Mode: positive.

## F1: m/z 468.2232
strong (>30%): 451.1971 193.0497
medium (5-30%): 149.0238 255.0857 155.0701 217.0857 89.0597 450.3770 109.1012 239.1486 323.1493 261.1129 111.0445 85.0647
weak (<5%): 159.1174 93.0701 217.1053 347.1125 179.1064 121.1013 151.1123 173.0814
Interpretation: Likely formula C23H30O9 ([M+NH4]+, ion C23H34NO9+). Likely class: Carboxylic acids and derivatives. It comes off at 10.0 min.
Peak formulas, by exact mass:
451.1971 C23H31O9+ (NH3 lost)
323.1493 C17H23O6+
261.1129 C15H17O4+
255.0857 C12H15O6+
239.1486 C10H23O6+
217.0857 C13H13O3+
193.0497 C10H9O4+
179.1064 C11H15O2+
173.0814 C8H13O4+
159.1174 C12H15+
155.0701 C8H11O3+
151.1123 C10H15O+
149.0238 C8H5O3+
121.1013 C9H13+
111.0445 C6H7O2+
109.1012 C8H13+
93.0701 C7H9+
89.0597 C4H9O2+
85.0647 C5H9O+

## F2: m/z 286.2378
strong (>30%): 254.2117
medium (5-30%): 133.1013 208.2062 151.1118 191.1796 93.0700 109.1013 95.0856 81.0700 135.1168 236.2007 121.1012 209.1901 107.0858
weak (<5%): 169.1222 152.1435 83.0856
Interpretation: Ion formula C16H32NO3+; adduct and structure open. It comes off at 10.0 min.
Peak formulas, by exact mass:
254.2117 C15H28NO2+ (CH4O lost)
236.2007 C15H26NO+ (CH6O2 lost)
209.1901 C14H25O+ (C2H7NO2 lost)
208.2062 C14H26N+ (C2H6O3 lost)
191.1796 C14H23+ (C2H9NO3 lost)
169.1222 C10H17O2+
152.1435 C10H18N+
151.1118 C10H15O+
135.1168 C10H15+
133.1013 C10H13+
121.1012 C9H13+
109.1013 C8H13+
107.0858 C8H11+
95.0856 C7H11+
93.0700 C7H9+
83.0856 C6H11+
81.0700 C6H9+

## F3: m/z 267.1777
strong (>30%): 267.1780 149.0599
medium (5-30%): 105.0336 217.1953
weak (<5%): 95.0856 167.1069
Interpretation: Unknown. It comes off at 10.1 min.

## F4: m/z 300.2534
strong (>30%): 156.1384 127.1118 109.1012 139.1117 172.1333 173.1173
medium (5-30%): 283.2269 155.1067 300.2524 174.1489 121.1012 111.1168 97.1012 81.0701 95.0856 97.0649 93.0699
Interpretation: Ion formula C17H34NO3+; adduct and structure open. It comes off at 10.1 min.
Peak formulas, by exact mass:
300.2524 precursor
283.2269 C17H31O3+ (NH3 lost)
174.1489 C9H20NO2+
173.1173 C9H17O3+
172.1333 C9H18NO2+
156.1384 C9H18NO+
155.1067 C9H15O2+
139.1117 C9H15O+
127.1118 C8H15O+
121.1012 C9H13+
111.1168 C8H15+
109.1012 C8H13+
97.1012 C7H13+
97.0649 C6H9O+
95.0856 C7H11+
93.0699 C7H9+
81.0701 C6H9+

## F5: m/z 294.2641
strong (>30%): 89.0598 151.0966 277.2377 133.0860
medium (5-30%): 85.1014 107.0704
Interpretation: Likely formula C15H32O4 ([M+NH4]+, ion C15H36NO4+). It comes off at 10.1 min.
Structure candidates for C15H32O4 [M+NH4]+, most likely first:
2-[2-(2-nonoxyethoxy)ethoxy]ethanol, CCCCCCCCCOCCOCCOCCO, p=45%
2-[2-[2-(7-methyloctoxy)ethoxy]ethoxy]ethanol, CC(C)CCCCCCOCCOCCOCCO, p=4%
other, p=51%
Peak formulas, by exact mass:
277.2377 C15H33O4+ (NH3 lost)
151.0966 C6H15O4+
107.0704 C4H11O3+
85.1014 C6H13+

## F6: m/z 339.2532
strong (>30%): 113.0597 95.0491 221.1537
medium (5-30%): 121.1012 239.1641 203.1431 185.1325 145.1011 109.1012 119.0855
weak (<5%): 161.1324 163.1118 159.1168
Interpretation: Ion formula C20H35O4+; adduct and structure open. It comes off at 10.2 min.
Peak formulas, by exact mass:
239.1641 C14H23O3+
221.1537 C14H21O2+
185.1325 C14H17+
163.1118 C11H15O+
161.1324 C12H17+
159.1168 C12H15+
145.1011 C11H13+
121.1012 C9H13+
119.0855 C9H11+
113.0597 C6H9O2+
109.1012 C8H13+
95.0491 C6H7O+

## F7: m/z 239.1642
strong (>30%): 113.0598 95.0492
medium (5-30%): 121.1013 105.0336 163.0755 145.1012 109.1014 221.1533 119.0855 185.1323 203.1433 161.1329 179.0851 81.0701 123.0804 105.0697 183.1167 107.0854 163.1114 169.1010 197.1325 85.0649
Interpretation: Ion formula C14H23O3+; adduct and structure open. It comes off at 10.3 min.
Peak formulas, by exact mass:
221.1533 C14H21O2+ (H2O lost)
203.1433 C14H19O+ (2 H2O lost)
185.1323 C14H17+ (3 H2O lost)
169.1010 C13H13+ (CH10O3 lost)
163.1114 C11H15O+ (C3H8O2 lost)
161.1329 C12H17+ (C2H6O3 lost)
145.1012 C11H13+ (C3H10O3 lost)
123.0804 C8H11O+
121.1013 C9H13+
119.0855 C9H11+
113.0598 C6H9O2+
109.1014 C8H13+
107.0854 C8H11+
105.0697 C8H9+
105.0336 C7H5O+
95.0492 C6H7O+
85.0649 C5H9O+
81.0701 C6H9+

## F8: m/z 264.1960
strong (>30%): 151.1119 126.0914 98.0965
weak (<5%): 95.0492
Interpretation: Ion formula C16H26NO2+; adduct and structure open. It comes off at 10.3 min.
Peak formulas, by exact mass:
151.1119 C10H15O+
126.0914 C7H12NO+
98.0965 C6H12N+
95.0492 C6H7O+

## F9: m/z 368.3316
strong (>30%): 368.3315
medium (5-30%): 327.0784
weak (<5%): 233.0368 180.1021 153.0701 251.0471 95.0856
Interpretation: No annotation. It comes off at 10.3 min.

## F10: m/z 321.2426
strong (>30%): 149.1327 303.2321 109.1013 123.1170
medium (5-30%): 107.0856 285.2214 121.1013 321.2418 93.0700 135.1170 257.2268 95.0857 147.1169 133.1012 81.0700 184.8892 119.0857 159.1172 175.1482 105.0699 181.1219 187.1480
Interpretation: Ion formula C20H33O3+; adduct and structure open. It comes off at 10.3 min.
Peak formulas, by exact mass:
321.2418 precursor
303.2321 C20H31O2+ (H2O lost)
285.2214 C20H29O+ (2 H2O lost)
257.2268 C19H29+ (CH2O2 + H2O lost)
187.1480 C14H19+
181.1219 C11H17O2+
175.1482 C13H19+
159.1172 C12H15+
149.1327 C11H17+
147.1169 C11H15+
135.1170 C10H15+
133.1012 C10H13+
123.1170 C9H15+
121.1013 C9H13+
119.0857 C9H11+
109.1013 C8H13+
107.0856 C8H11+
105.0699 C8H9+
95.0857 C7H11+
93.0700 C7H9+
81.0700 C6H9+

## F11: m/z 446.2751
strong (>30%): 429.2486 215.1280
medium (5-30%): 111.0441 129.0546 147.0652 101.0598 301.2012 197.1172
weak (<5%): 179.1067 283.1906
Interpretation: Ion formula C22H40NO8+; adduct and structure open. It comes off at 10.3 min.
Peak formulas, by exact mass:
429.2486 C22H37O8+ (NH3 lost)
301.2012 C16H29O5+
283.1906 C16H27O4+
215.1280 C11H19O4+
197.1172 C11H17O3+
179.1067 C11H15O2+
147.0652 C6H11O4+
129.0546 C6H9O3+
111.0441 C6H7O2+
101.0598 C5H9O2+

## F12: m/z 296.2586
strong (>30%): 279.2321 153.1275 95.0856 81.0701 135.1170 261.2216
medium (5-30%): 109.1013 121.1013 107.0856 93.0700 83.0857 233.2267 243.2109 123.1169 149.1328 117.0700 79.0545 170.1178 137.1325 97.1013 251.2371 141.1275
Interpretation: Ion formula C18H34NO2+; adduct and structure open. It comes off at 10.4 min.
Peak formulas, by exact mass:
279.2321 C18H31O2+ (NH3 lost)
261.2216 C18H29O+ (H2O + NH3 lost)
251.2371 C17H31O+ (CH3NO lost)
243.2109 C18H27+ (2 H2O + NH3 lost)
233.2267 C17H29+ (CH5NO2 lost)
170.1178 C9H16NO2+
153.1275 C10H17O+
149.1328 C11H17+
141.1275 C9H17O+
137.1325 C10H17+
135.1170 C10H15+
123.1169 C9H15+
121.1013 C9H13+
117.0700 C9H9+
109.1013 C8H13+
107.0856 C8H11+
97.1013 C7H13+
95.0856 C7H11+
93.0700 C7H9+
83.0857 C6H11+
81.0701 C6H9+
79.0545 C6H7+

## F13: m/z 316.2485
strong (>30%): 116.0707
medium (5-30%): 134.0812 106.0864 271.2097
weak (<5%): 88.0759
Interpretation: Ion formula C17H34NO4+; adduct and structure open. Likely class: Fatty Acyls. It comes off at 10.4 min.
Peak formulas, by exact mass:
134.0812 C5H12NO3+
116.0707 C5H10NO2+
106.0864 C4H12NO2+
88.0759 C4H10NO+

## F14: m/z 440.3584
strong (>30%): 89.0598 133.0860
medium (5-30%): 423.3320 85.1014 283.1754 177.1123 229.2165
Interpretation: Likely formula C22H46O7 ([M+NH4]+, ion C22H50NO7+). Likely class: Organooxygen compounds. It comes off at 10.4 min.
Structure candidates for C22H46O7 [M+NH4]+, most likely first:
CCCCCCCCCCOCCOCCOCCOCCOCCOCCO, p=45%
CC(C)CCCCCCCOCCOCCOCCOCCOCCOCCO, p=6%
other, p=49%
Peak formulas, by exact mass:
423.3320 C22H47O7+ (NH3 lost)
283.1754 C12H27O7+
229.2165 C14H29O2+
177.1123 C8H17O4+
133.0860 C6H13O3+
89.0598 C4H9O2+
85.1014 C6H13+

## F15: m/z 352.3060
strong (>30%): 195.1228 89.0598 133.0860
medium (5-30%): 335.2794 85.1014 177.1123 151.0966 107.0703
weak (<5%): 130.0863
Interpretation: Likely formula C18H38O5 ([M+NH4]+, ion C18H42NO5+). Likely class: Organooxygen compounds. It comes off at 10.4 min.
Structure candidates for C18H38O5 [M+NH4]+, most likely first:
2-[2-[2-(2-decoxyethoxy)ethoxy]ethoxy]ethanol, CCCCCCCCCCOCCOCCOCCOCCO, p=37%
2-[2-[2-[2-(8-methylnonoxy)ethoxy]ethoxy]ethoxy]ethanol, CC(C)CCCCCCCOCCOCCOCCOCCO, p=5%
other, p=58%
Peak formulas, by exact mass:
335.2794 C18H39O5+ (NH3 lost)
195.1228 C8H19O5+
151.0966 C6H15O4+
107.0703 C4H11O3+
85.1014 C6H13+

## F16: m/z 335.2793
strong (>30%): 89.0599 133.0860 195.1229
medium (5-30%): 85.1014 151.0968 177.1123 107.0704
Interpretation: Ion formula C18H39O5+; adduct and structure open. It comes off at 10.4 min.
Peak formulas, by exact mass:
195.1229 C8H19O5+
151.0968 C6H15O4+
107.0704 C4H11O3+
85.1014 C6H13+

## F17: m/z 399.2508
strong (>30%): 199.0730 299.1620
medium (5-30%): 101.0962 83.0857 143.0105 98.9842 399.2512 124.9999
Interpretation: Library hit: Tri(butoxyethyl)phosphate; C18H39O7P; [M+H]+; C(COP(=O)(OCCOCCCC)OCCOCCCC)OCCCC. Stereochemistry is not determined. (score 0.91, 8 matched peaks). It comes off at 10.5 min.
Peak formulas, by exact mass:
399.2512 precursor
299.1620 C12H28O6P+ from *OP(=O)(OCCOCCCC)OCCOCCCC
199.0730 C6H16O5P+
143.0105 C2H8O5P+
124.9999 C2H6O4P+
101.0962 C6H13O+ from *CCOCCCC
98.9842 H4O4P+
83.0857 C6H11+

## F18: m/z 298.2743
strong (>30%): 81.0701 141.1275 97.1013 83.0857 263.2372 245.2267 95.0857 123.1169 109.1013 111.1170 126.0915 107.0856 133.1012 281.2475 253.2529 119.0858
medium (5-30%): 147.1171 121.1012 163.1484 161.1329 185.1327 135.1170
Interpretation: Ion formula C18H36NO2+; adduct and structure open. Likely class: Fatty Acyls. It comes off at 10.5 min.
Peak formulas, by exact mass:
281.2475 C18H33O2+ (NH3 lost)
263.2372 C18H31O+ (H2O + NH3 lost)
253.2529 C17H33O+ (CH3NO lost)
245.2267 C18H29+ (2 H2O + NH3 lost)
163.1484 C12H19+
161.1329 C12H17+
147.1171 C11H15+
141.1275 C9H17O+
135.1170 C10H15+
133.1012 C10H13+
126.0915 C7H12NO+
123.1169 C9H15+
121.1012 C9H13+
119.0858 C9H11+
111.1170 C8H15+
109.1013 C8H13+
107.0856 C8H11+
97.1013 C7H13+
95.0857 C7H11+
83.0857 C6H11+
81.0701 C6H9+

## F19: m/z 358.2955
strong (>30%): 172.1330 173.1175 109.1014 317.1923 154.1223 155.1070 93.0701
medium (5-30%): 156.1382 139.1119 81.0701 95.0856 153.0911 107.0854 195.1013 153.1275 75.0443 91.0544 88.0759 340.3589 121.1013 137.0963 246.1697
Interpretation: Ion formula C20H40NO4+; adduct and structure open. It comes off at 10.6 min.
Peak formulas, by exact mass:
246.1697 C12H24NO4+
195.1013 C11H15O3+
173.1175 C9H17O3+
172.1330 C9H18NO2+
156.1382 C9H18NO+
155.1070 C9H15O2+
154.1223 C9H16NO+
153.1275 C10H17O+
153.0911 C9H13O2+
139.1119 C9H15O+
137.0963 C9H13O+
121.1013 C9H13+
109.1014 C8H13+
107.0854 C8H11+
95.0856 C7H11+
93.0701 C7H9+
91.0544 C7H7+
88.0759 C4H10NO+
81.0701 C6H9+
75.0443 C3H7O2+

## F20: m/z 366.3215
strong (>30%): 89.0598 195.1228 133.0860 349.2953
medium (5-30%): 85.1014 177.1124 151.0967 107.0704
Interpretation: Likely formula C19H40O5 ([M+NH4]+, ion C19H44NO5+). It comes off at 10.6 min.
Structure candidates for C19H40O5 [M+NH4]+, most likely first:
2-[2-[2-(2-undecoxyethoxy)ethoxy]ethoxy]ethanol, CCCCCCCCCCCOCCOCCOCCOCCO, p=49%
other, p=51%
Peak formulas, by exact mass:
349.2953 C19H41O5+ (NH3 lost)
195.1228 C8H19O5+
151.0967 C6H15O4+
107.0704 C4H11O3+
85.1014 C6H13+

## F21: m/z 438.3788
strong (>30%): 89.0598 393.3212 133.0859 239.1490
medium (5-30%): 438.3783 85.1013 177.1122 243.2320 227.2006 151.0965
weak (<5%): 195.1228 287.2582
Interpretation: Likely formula C23H48O6 ([M+NH4]+, ion C23H52NO6+). Likely class: Organooxygen compounds. It comes off at 10.7 min.
Structure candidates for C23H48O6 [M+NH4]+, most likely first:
2-[2-[2-[2-(2-tridecoxyethoxy)ethoxy]ethoxy]ethoxy]ethanol, CCCCCCCCCCCCCOCCOCCOCCOCCOCCO, p=44%
other, p=56%
Peak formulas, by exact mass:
438.3783 precursor
393.3212 C21H45O6+ (C2H7N lost)
239.1490 C10H23O6+
227.2006 C14H27O2+
195.1228 C8H19O5+
151.0965 C6H15O4+
85.1013 C6H13+

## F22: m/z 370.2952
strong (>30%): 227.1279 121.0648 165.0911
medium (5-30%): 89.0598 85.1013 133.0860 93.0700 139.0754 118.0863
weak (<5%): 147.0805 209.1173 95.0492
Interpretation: Ion formula C21H40NO4+; adduct and structure open. Likely class: Phenol ethers. It comes off at 10.8 min.
Peak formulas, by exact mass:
227.1279 C12H19O4+
165.0911 C10H13O2+
147.0805 C10H11O+
139.0754 C8H11O2+
121.0648 C8H9O+
95.0492 C6H7O+
93.0700 C7H9+
85.1013 C6H13+

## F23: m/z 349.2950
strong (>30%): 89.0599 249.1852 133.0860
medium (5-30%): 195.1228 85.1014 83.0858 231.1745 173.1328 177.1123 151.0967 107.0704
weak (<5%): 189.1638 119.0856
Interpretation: Likely formula C19H40O5 ([M+H]+, ion C19H41O5+). Likely class: Organooxygen compounds. It comes off at 10.8 min.
Structure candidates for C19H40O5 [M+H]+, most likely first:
2-[2-[2-(2-undecoxyethoxy)ethoxy]ethoxy]ethanol, CCCCCCCCCCCOCCOCCOCCOCCO, p=30%
2-[2-[2-[2-(3-methyldecoxy)ethoxy]ethoxy]ethoxy]ethanol, CCCCCCCC(C)CCOCCOCCOCCOCCO, p=6%
2-[2-[2-[2-(2-methyldecoxy)ethoxy]ethoxy]ethoxy]ethanol, CCCCCCCCC(C)COCCOCCOCCOCCO, p=5%
2-[2-[2-[2-(9-methyldecoxy)ethoxy]ethoxy]ethoxy]ethanol, CC(C)CCCCCCCCOCCOCCOCCOCCO, p=4%
2-[2-[2-[2-(4-methyldecoxy)ethoxy]ethoxy]ethoxy]ethanol, CCCCCCC(C)CCCOCCOCCOCCOCCO, p=3%
other, p=52%
Peak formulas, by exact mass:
195.1228 C8H19O5+
189.1638 C14H21+
173.1328 C13H17+
151.0967 C6H15O4+
119.0856 C9H11+
107.0704 C4H11O3+
85.1014 C6H13+
83.0858 C6H11+

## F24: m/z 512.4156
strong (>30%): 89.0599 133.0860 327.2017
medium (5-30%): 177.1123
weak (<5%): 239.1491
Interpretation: Likely formula C26H54O8 ([M+NH4]+, ion C26H58NO8+). Likely class: Organooxygen compounds. It comes off at 10.9 min.
Structure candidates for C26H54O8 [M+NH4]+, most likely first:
Dodecylheptaglycol, CCCCCCCCCCCCOCCOCCOCCOCCOCCOCCOCCO, p=30%
CCCCCCCCCCC(C)OCCOCCOCCOCCOCCOCCOCCO (in silico), p=5%
other, p=65%
Peak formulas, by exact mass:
327.2017 C14H31O8+
239.1491 C10H23O6+
177.1123 C8H17O4+
133.0860 C6H13O3+
89.0599 C4H9O2+

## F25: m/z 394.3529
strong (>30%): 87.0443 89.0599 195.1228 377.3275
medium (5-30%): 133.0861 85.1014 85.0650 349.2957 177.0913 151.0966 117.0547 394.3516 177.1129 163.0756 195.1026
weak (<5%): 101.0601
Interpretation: Likely formula C21H44O5 ([M+NH4]+, ion C21H48NO5+). Likely class: Organooxygen compounds. It comes off at 10.9 min.
Structure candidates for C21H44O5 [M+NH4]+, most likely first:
2-[2-[2-(2-tridecoxyethoxy)ethoxy]ethoxy]ethanol, CCCCCCCCCCCCCOCCOCCOCCOCCO, p=39%
2-[2-[2-[2-(11-methyldodecoxy)ethoxy]ethoxy]ethoxy]ethanol, CC(C)CCCCCCCCCCOCCOCCOCCOCCO, p=11%
CCCCCCCCCC(C)CCOCCOCCOCCOCCO (in silico), p=3%
other, p=47%
Peak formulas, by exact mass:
394.3516 precursor
377.3275 C21H45O5+ (NH3 lost)
349.2957 C19H41O5+ (C2H7N lost)
195.1228 C8H19O5+
151.0966 C6H15O4+
117.0547 C5H9O3+
101.0601 C5H9O2+
87.0443 C4H7O2+
85.1014 C6H13+
85.0650 C5H9O+

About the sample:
Instrument: Q Exactive
Study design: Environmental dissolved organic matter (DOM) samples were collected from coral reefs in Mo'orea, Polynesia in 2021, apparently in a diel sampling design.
Run type: blank
Project: Moorea2021 Diel PearlJam Recharge
